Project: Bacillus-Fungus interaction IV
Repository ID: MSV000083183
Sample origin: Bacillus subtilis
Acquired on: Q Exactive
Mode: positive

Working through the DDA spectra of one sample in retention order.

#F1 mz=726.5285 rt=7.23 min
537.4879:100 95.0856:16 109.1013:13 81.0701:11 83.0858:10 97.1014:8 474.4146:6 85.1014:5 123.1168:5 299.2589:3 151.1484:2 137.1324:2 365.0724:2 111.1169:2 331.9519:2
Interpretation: PG 31:0, C37H73O10P, [M+NH4]+; phosphatidylglycerol (or its isomer BMP) by its class-specific fragments.
Peak assignments: 81.0701 = C6H9+; 83.0858 = C6H11+; 85.1014 = C6H13+; 95.0856 = C7H11+; 97.1014 = C7H13+; 109.1013 = C8H13+; 123.1168 = C9H15+; 474.4146 = C27H56NO5+; 537.4879 = C34H65O4+

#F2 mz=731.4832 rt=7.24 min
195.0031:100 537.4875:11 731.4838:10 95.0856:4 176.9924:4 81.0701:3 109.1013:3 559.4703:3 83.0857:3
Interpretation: Ion C37H73NaO10P+, likely [M+Na]+ of C37H73O10P; structure open. Class: Glycerophospholipids. Estimated probability 0.98.
Peak assignments: 95.0856 = C7H11+; 176.9924 = C3H7NaO5P+; 195.0031 = C3H9NaO6P+; 731.4838 = C37H73NaO10P+ precursor

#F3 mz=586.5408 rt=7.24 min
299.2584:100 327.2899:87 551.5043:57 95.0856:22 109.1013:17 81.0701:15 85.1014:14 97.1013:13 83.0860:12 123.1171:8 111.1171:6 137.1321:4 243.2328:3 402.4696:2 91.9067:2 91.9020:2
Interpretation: Level 3: DG 15:0_17:0 | C35H68O5 | [M+NH4]+.
Peak assignments: 81.0701 = C6H9+; 83.0860 = C6H11+; 85.1014 = C6H13+; 95.0856 = C7H11+; 97.1013 = C7H13+; 109.1013 = C8H13+; 111.1171 = C8H15+; 123.1171 = C9H15+; 137.1321 = C10H17+; 299.2584 = C18H35O3+; 327.2899 = C20H39O3+; 551.5043 = C35H67O4+ (H2O + NH3 lost)

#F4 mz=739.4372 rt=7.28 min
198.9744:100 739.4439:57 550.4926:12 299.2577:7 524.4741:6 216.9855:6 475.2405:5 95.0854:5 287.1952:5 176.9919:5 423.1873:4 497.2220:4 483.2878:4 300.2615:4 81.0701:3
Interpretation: No confident match or formula.

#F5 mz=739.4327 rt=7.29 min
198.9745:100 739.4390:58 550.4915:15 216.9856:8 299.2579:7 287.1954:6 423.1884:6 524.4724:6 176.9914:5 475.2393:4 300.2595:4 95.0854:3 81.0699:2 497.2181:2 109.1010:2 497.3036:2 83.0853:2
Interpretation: No confident match or formula.

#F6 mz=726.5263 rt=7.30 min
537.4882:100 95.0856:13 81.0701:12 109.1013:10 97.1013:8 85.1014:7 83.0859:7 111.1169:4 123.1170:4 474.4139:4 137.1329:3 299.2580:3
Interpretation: [M+NH4]+ of PG 31:0, C37H73O10P (rule-based lipid annotation).
Peak assignments: 81.0701 = C6H9+; 83.0859 = C6H11+; 85.1014 = C6H13+; 95.0856 = C7H11+; 97.1013 = C7H13+; 109.1013 = C8H13+; 111.1169 = C8H15+; 123.1170 = C9H15+; 537.4882 = C34H65O4+

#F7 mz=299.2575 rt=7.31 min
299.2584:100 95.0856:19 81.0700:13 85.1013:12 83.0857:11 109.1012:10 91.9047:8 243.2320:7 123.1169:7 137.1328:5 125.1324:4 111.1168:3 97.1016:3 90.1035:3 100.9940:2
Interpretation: The ion is C18H35O3+. May be an in-source fragment. Estimated probability 1.00.
Peak assignments: 81.0700 = C6H9+; 83.0857 = C6H11+; 85.1013 = C6H13+; 95.0856 = C7H11+; 97.1016 = C7H13+; 109.1012 = C8H13+; 111.1168 = C8H15+; 123.1169 = C9H15+; 125.1324 = C9H17+; 137.1328 = C10H17+; 243.2320 = C15H31O2+ (C3H4O lost); 299.2584 = C18H35O3+ precursor

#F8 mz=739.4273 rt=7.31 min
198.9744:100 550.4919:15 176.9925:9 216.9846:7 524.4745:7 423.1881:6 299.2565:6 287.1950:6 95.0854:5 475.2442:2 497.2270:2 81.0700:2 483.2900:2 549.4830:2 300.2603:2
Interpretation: Unknown.

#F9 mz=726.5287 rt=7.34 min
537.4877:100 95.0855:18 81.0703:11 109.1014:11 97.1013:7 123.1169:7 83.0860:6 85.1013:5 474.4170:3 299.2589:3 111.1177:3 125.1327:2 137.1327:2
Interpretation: PG 31:0, C37H73O10P, [M+NH4]+; phosphatidylglycerol (or its isomer BMP) by its class-specific fragments.
Peak assignments: 81.0703 = C6H9+; 83.0860 = C6H11+; 85.1013 = C6H13+; 95.0855 = C7H11+; 97.1013 = C7H13+; 109.1014 = C8H13+; 123.1169 = C9H15+; 537.4877 = C34H65O4+

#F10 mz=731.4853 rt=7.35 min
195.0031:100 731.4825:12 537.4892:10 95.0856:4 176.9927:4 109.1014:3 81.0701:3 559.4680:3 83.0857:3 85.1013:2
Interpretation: Ion C37H73NaO10P+, likely [M+Na]+ of C37H73O10P; structure open. Class: Glycerophospholipids. Estimated probability 0.98.
Peak assignments: 95.0856 = C7H11+; 195.0031 = C3H9NaO6P+; 537.4892 = C34H65O4+; 731.4825 = C37H73NaO10P+ precursor

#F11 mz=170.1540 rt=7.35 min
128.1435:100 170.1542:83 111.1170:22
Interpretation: Ion C10H20NO+, likely [M+H]+ of C10H19NO; structure open. Estimated probability 0.90.
Peak assignments: 111.1170 = C8H15+ (C2H5NO lost); 128.1435 = C8H18N+ (C2H2O lost); 170.1542 = C10H20NO+ precursor
Possible structures for C10H19NO [M+H]+ (probability): N-oct-7-enylacetamide, C=CCCCCCCNC(C)=O, p=30%; not listed, p=70%

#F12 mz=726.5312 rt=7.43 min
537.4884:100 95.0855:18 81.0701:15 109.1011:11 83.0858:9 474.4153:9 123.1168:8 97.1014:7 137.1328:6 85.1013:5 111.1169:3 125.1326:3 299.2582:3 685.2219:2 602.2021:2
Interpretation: Fragments are those of a phosphatidylglycerol (or its isomer BMP). Mass fits PG 31:0, C37H73O10P, as [M+NH4]+.
Peak assignments: 81.0701 = C6H9+; 83.0858 = C6H11+; 85.1013 = C6H13+; 95.0855 = C7H11+; 97.1014 = C7H13+; 109.1011 = C8H13+; 123.1168 = C9H15+; 137.1328 = C10H17+; 474.4153 = C27H56NO5+; 537.4884 = C34H65O4+

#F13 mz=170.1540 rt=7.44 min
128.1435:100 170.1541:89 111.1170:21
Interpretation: Ion C10H20NO+, likely [M+H]+ of C10H19NO; structure open. Estimated probability 0.92.
Peak assignments: 111.1170 = C8H15+ (C2H5NO lost); 128.1435 = C8H18N+ (C2H2O lost); 170.1541 = C10H20NO+ precursor

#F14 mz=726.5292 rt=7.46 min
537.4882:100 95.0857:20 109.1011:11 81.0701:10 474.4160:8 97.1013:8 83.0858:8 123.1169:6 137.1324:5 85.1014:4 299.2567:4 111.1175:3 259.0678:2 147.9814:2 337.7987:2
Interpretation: Lipid: PG 31:0 (C37H73O10P, [M+NH4]+). Sum composition; the individual chains are not resolved.
Peak assignments: 81.0701 = C6H9+; 83.0858 = C6H11+; 85.1014 = C6H13+; 95.0857 = C7H11+; 97.1013 = C7H13+; 109.1011 = C8H13+; 123.1169 = C9H15+; 137.1324 = C10H17+; 474.4160 = C27H56NO5+; 537.4882 = C34H65O4+

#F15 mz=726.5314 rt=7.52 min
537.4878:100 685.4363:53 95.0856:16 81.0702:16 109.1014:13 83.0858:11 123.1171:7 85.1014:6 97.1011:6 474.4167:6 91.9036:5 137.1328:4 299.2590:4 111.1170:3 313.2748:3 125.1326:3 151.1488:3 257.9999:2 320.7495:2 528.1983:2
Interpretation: Lipid: PG 31:0 (C37H73O10P, [M+NH4]+). Only the total of carbons and double bonds is known.
Peak assignments: 81.0702 = C6H9+; 83.0858 = C6H11+; 85.1014 = C6H13+; 95.0856 = C7H11+; 97.1011 = C7H13+; 109.1014 = C8H13+; 123.1171 = C9H15+; 137.1328 = C10H17+; 299.2590 = C18H35O3+; 474.4167 = C27H56NO5+; 537.4878 = C34H65O4+

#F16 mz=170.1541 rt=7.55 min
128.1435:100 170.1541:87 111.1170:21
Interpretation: Ion C10H20NO+, likely [M+H]+ of C10H19NO; structure open. Estimated probability 0.92.
Peak assignments: 111.1170 = C8H15+ (C2H5NO lost); 128.1435 = C8H18N+ (C2H2O lost); 170.1541 = C10H20NO+ precursor

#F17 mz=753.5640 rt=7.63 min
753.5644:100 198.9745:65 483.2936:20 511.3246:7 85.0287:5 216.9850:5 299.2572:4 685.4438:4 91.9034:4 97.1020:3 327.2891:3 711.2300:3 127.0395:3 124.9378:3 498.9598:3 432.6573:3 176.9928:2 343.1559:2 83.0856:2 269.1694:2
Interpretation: No confident match or formula.

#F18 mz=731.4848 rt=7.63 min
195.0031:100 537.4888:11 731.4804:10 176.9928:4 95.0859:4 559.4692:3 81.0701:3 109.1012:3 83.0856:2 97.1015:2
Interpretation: Ion C37H73NaO10P+, likely [M+Na]+ of C37H73O10P; structure open. Class: Glycerophospholipids. Estimated probability 0.98.
Peak assignments: 95.0859 = C7H11+; 176.9928 = C3H7NaO5P+; 195.0031 = C3H9NaO6P+; 537.4888 = C34H65O4+; 731.4804 = C37H73NaO10P+ precursor

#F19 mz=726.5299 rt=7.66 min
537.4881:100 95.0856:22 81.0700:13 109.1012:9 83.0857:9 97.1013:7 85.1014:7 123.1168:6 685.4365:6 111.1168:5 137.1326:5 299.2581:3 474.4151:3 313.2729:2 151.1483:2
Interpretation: Level 3: PG 31:0 | C37H73O10P | [M+NH4]+.
Peak assignments: 81.0700 = C6H9+; 83.0857 = C6H11+; 85.1014 = C6H13+; 95.0856 = C7H11+; 97.1013 = C7H13+; 109.1012 = C8H13+; 111.1168 = C8H15+; 123.1168 = C9H15+; 137.1326 = C10H17+; 537.4881 = C34H65O4+

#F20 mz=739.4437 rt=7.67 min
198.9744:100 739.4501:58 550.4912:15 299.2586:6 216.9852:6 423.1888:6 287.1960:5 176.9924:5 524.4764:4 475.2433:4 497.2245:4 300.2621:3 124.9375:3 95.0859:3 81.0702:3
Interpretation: No annotation.

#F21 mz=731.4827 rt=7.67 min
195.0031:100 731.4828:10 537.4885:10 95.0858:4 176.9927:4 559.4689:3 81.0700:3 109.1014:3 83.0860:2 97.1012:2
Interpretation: Ion C37H73NaO10P+, likely [M+Na]+ of C37H73O10P; structure open. Class: Glycerophospholipids. Estimated probability 0.98.
Peak assignments: 95.0858 = C7H11+; 176.9927 = C3H7NaO5P+; 195.0031 = C3H9NaO6P+; 537.4885 = C34H65O4+; 731.4828 = C37H73NaO10P+ precursor

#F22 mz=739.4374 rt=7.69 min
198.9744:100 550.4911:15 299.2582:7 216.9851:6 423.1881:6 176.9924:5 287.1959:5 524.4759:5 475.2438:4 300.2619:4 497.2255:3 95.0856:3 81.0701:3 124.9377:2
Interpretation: Unassigned.

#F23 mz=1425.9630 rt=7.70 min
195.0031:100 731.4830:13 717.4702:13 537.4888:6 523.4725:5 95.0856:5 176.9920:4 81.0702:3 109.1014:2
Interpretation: No confident match or formula.

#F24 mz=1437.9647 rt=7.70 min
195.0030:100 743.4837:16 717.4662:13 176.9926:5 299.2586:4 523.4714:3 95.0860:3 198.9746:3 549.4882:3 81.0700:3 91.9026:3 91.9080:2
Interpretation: No confident match or formula.

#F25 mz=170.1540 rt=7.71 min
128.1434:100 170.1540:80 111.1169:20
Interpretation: Ion C10H20NO+, likely [M+H]+ of C10H19NO; structure open. Estimated probability 0.90.
Peak assignments: 111.1169 = C8H15+ (C2H5NO lost); 128.1434 = C8H18N+ (C2H2O lost); 170.1540 = C10H20NO+ precursor
Possible structures for C10H19NO [M+H]+ (probability): N-oct-7-enylacetamide, C=CCCCCCCNC(C)=O, p=30%; not listed, p=70%

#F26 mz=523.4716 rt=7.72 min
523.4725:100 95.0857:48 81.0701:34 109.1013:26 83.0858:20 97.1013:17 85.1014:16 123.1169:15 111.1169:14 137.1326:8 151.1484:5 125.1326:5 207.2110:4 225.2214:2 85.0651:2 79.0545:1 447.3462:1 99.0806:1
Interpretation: Tentative composition C33H63O4+. Estimated probability 0.66.
Peak assignments: 81.0701 = C6H9+; 83.0858 = C6H11+; 85.1014 = C6H13+; 95.0857 = C7H11+; 97.1013 = C7H13+; 109.1013 = C8H13+; 111.1169 = C8H15+; 123.1169 = C9H15+; 125.1326 = C9H17+; 137.1326 = C10H17+; 151.1484 = C11H19+; 207.2110 = C15H27+; 225.2214 = C15H29O+; 523.4725 = C33H63O4+ precursor
